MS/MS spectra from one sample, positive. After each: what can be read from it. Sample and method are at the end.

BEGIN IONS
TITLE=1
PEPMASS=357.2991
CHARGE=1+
55.056 4
57.072 6
67.056 3
69.073 7
79.059 6
81.073 7
83.087 11
93.068 4
95.085 6 C7H11+
97.102 5 C7H13+
107.089 7
109.105 4
111.084 5
111.115 3
121.101 13 C9H13+
135.118 17 C10H15+
149.134 12
163.147 6
177.159 4
191.178 7
247.242 44 C18H31+
265.252 74 C18H33O+
283.261 9
339.288 76
340.197 4
357.299 100 C21H41O4+ precursor
END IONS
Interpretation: MG 18:1, C21H40O4, [M+H]+ (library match). It comes off at 3.2 min.

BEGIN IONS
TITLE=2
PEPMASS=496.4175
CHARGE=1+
86.096 5
89.060 11
104.108 3
111.091 4
133.087 9
140.069 3
177.111 12
184.075 7
283.177 64 C12H27O7+
302.073 5
323.226 5
408.417 3
436.189 5
479.394 26 C26H55O7+
479.479 10
496.420 100 C26H58NO7+ precursor
END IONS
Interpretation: C26H58NO7+; most likely C26H54O7 as [M+NH4]+. No structure assigned. Confidence 0.95. It comes off at 3.2 min.
Ranked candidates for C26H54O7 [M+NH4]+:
- 3,6,9,12,15,18-Hexaoxadotriacontan-1-ol, CCCCCCCCCCCCCCOCCOCCOCCOCCOCCOCCO (0.30)
- CCCCCCCCCCCCC(C)OCCOCCOCCOCCOCCOCCO (in silico) (0.07)
- none of these (0.63)

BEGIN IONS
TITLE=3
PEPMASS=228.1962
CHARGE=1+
55.057 22
65.039 4 C5H5+
67.056 27
69.071 10
71.057 5
79.056 7
81.071 21 C6H9+
83.087 11
85.063 3
91.054 6 C7H7+
93.071 12
95.087 47 C7H11+
97.065 4 C6H9O+
97.102 6 C7H13+
105.074 4
109.064 3
109.101 23 C8H13+
111.081 8 C7H11O+
119.087 11
121.101 3 C9H13+
123.117 5 C9H15+
125.098 4
129.094 7
133.101 11 C10H13+
137.097 5
147.118 11
149.135 4
151.148 14 C11H19+
159.093 4
165.168 9
175.148 42 C13H19+
193.157 43
210.181 3
211.135 4
211.170 31 C13H23O2+
228.196 100 C13H26NO2+ precursor
END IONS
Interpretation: The ion is C13H26NO2+. Confidence 1.00. It comes off at 3.4 min.

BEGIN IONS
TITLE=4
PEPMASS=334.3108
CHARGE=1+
67.056 4
81.071 13 C6H9+
93.055 4
93.070 3 C7H9+
95.086 7 C7H11+
97.099 3
109.102 7 C8H13+
117.075 3
121.101 3 C9H13+
123.117 7 C9H15+
133.101 3 C10H13+
135.116 6 C10H15+
137.134 6
142.135 3
149.130 4
159.117 3 C12H15+
163.147 4
189.167 3
212.203 3
261.220 3
289.287 5
293.003 4
299.174 3
317.283 62 C22H37O+
334.311 100 C22H40NO+ precursor
END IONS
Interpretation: The ion is C22H40NO+. Confidence 0.99. It comes off at 3.4 min.

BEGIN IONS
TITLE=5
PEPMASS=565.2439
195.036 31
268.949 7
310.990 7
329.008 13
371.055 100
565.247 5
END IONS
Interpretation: Not annotated. It comes off at 3.5 min.

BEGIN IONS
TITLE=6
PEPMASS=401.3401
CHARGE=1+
95.085 2 C7H11+
133.099 3
135.115 3
141.053 2
149.131 2
159.115 2
175.111 6
177.133 2
253.198 2
257.189 2 C18H25O+
289.071 19
301.144 2
312.303 4
315.269 2 C22H35O+
341.349 4
365.325 7
366.201 2
383.331 39 C27H43O+
401.343 100 C27H45O2+ precursor
END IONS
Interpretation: C27H45O2+; most likely C27H44O2 as [M+H]+. No structure assigned. Likely class: Steroids and steroid derivatives. Confidence 0.90. It comes off at 3.6 min.
Ranked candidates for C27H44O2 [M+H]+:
- alfacalcidol, C=C1C(=CC=C2CCCC3(C)C2CCC3C(C)CCCC(C)C)CC(O)CC1O (0.27)
- cholesta-5,7-dien-3beta,25-diol, CC(CCCC(C)(C)O)C1CCC2C3=CC=C4CC(O)CCC4(C)C3CCC21C (0.07)
- 7-Oxocholesterol, CC(C)CCCC(C)C1CCC2C3C(=O)C=C4CC(O)CCC4(C)C3CCC12C (0.06)
- Calcidiol, C=C1CCC(O)CC1=CC=C1CCCC2(C)C1CCC2C(C)CCCC(C)(C)O (0.04)
- none of these (0.56)

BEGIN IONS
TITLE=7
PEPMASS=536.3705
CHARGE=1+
195.036 7
281.053 5
326.960 4
364.354 7
377.343 3 C25H45O2+
395.350 59
429.074 3
475.315 6
518.362 16 C27H53NO6P+
519.346 3 C27H52O7P+
536.369 100 C27H55NO7P+ precursor
END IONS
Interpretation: Level 3: LPE 22:1 | C27H54NO7P | [M+H]+. It comes off at 3.6 min.

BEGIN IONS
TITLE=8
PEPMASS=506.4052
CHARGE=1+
116.966 4
131.071 6 C6H11O3+
187.095 7
195.038 20
196.040 14
197.041 8
267.269 8 C18H35O+
341.304 80 C21H41O3+
355.283 7
359.315 26 C21H43O4+
397.330 100 C24H45O4+
471.371 73 C27H51O6+
489.377 38 C27H53O7+
506.402 49 C27H56NO7+ precursor
END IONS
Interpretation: C27H56NO7+; most likely C27H52O7 as [M+NH4]+. No structure assigned. Confidence 0.98. It comes off at 3.6 min.

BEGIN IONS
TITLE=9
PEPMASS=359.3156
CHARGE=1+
57.072 7
71.087 5
95.086 5 C7H11+
267.267 27
285.277 7
341.305 100 C21H41O3+
359.315 26 C21H43O4+ precursor
END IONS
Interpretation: [M+H]+ of C21H42O4. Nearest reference: MG 18:0; the fit is partial. May be an in-source fragment of scan 8. It comes off at 3.7 min.

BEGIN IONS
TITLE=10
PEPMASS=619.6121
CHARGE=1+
184.073 16
275.273 7 C20H35+
293.285 12 C20H37O+
310.310 100 C20H40NO+
619.612 37 C40H79N2O2+ precursor
END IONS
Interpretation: The ion is C40H79N2O2+. Confidence 0.95. It comes off at 3.7 min.

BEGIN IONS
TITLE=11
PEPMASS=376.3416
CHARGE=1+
57.073 11
71.088 12
81.072 7
83.087 5
85.103 9
95.087 13
97.102 7
109.102 9 C8H13+
111.118 4 C8H15+
123.118 8 C9H15+
137.133 6 C10H17+
249.258 8 C18H33+
267.269 49 C18H35O+
285.279 20 C18H37O2+
341.305 100 C21H41O3+
359.315 39 C21H43O4+
376.343 13 C21H46NO4+ precursor
END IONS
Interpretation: C21H46NO4+; most likely C21H42O4 as [M+NH4]+. No structure assigned. Likely class: Glycerolipids. Confidence 0.98. It comes off at 3.8 min.

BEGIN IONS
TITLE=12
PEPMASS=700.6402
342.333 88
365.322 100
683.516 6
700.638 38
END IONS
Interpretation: No annotation. It comes off at 3.9 min.

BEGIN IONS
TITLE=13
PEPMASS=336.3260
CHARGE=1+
55.057 4
67.056 4
69.072 6
81.071 6
83.087 5
95.087 7 C7H11+
97.101 4 C7H13+
109.101 5 C8H13+
121.101 4 C9H13+
123.117 4 C9H15+
133.101 3 C10H13+
135.117 4 C10H15+
137.133 3 C10H17+
149.133 3 C11H17+
161.132 3 C12H17+
175.148 3 C13H19+
301.289 20 C22H37+
319.299 65 C22H39O+
336.326 100 C22H42NO+ precursor
END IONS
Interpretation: The ion is C22H42NO+. Confidence 0.99. It comes off at 4.0 min.

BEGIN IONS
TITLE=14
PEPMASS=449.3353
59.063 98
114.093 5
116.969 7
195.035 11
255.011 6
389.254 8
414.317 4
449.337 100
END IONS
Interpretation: Not annotated. It comes off at 4.0 min.

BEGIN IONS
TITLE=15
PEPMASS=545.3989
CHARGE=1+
149.074 10 C5H13N2OS+
267.262 7
338.306 22 C21H40NO2+
415.336 100 C23H47N2O2S+
527.383 48
545.393 20
END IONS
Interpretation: C29H57N2O5S+; most likely C29H56N2O5S as [M+H]+. No structure assigned. Confidence 0.94. It comes off at 4.2 min.
Ranked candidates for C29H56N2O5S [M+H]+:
- CCCCCCCCCCCCCCCCCC(=O)SCCNC(=O)CCNC(=O)C(O)C(C)(C)CO (in silico) (0.17)
- none of these (0.83)

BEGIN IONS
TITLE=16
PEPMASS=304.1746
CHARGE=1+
69.035 6
113.060 100 C6H9O2+
287.150 14 C14H23O6+
304.174 18 C14H26NO6+ precursor
END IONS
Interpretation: The ion is C14H26NO6+. Confidence 1.00. It comes off at 4.3 min.

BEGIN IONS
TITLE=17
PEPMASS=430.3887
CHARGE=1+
98.097 1 C6H12N+
156.138 4 C9H18NO+
174.149 14 C9H20NO2+
297.279 15 C19H37O2+
311.295 1 C20H39O2+
395.353 1 C25H47O3+
412.381 1 C25H50NO3+
430.388 100 C25H52NO4+ precursor
END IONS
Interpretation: C25H52NO4+; most likely C25H51NO4 as [M+H]+. No structure assigned. Confidence 0.98. It comes off at 4.4 min.
Ranked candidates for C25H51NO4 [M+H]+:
- CCCCCCCCCCCCCCCC(=O)OC(C)CN(CC(C)O)CC(C)O (in silico) (0.17)
- none of these (0.83)

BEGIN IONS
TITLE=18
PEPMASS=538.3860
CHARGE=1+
207.033 8
223.063 12
281.053 10
299.060 4
366.376 6 C24H48NO+
397.368 68 C25H49O3+
477.331 4
520.369 19
521.120 7
538.385 100 C27H57NO7P+ precursor
END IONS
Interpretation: LPE 22:0, C27H56NO7P, [M+H]+; lysophosphatidylethanolamine by its class-specific fragments. It comes off at 4.5 min.

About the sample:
Sample origin: Mus musculus
Time: 36 weeks of age
Genotype: db/+ heterozygote
Treatment: high-fat diet (54% kcal lard)
Material: sciatic nerve
Method: QTOF positive mode
Strain: BL6 (C57BL/6J)
Data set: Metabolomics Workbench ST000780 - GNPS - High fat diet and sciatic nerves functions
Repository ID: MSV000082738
